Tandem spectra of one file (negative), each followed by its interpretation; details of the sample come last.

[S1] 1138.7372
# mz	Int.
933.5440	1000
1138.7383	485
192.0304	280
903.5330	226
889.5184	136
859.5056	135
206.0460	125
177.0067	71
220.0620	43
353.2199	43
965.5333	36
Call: No annotation.

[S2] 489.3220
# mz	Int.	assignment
489.3241	1000	precursor
339.2694	670	C24H35O-
395.2959	78	C27H39O2-
377.2852	78	C27H37O-
133.0659	71	C9H9O-
Call: Composition C29H45O6-; not identified further. Confidence 1.00.

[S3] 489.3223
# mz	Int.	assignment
489.3250	1000	precursor
339.2697	275	C24H35O-
395.2957	71	C27H39O2-
377.2851	40	C27H37O-
413.3065	28	C27H41O3-
341.2491	28	C23H33O2-
471.3129	28	C29H43O5-
75.0086	24	C2H3O3-
Call: Composition C29H45O6-; not identified further. Confidence 1.00.

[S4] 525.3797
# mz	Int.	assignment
525.3804	1000	precursor
125.0973	614	C8H13O-
281.2488	605	C18H33O2-
187.0978	284	C9H15O4-
261.1347	204	C12H21O6-
243.1240	179	C12H19O5-
241.2177	73	C15H29O2-
183.1391	65	C11H19O2-
Call: Composition C30H53O7-; not identified further. Confidence 1.00.

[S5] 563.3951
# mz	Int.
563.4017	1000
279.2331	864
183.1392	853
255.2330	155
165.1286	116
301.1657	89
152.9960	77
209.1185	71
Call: Unknown.

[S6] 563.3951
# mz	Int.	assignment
183.1391	1000	C11H19O2-
279.2330	777	C18H31O2-
563.3995	184	precursor
165.1286	125	C11H17O-
301.1659	91	C15H25O6-
227.1290	74	C12H19O4-
209.1185	73	C12H17O3-
Call: Likely formula C33H56O7 ([M-H]-, ion C33H55O7-). Confidence 0.78.

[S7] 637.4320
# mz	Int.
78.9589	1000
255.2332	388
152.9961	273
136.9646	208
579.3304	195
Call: Not annotated.

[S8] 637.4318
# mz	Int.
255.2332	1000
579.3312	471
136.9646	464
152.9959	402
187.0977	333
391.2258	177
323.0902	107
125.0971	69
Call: Unassigned.
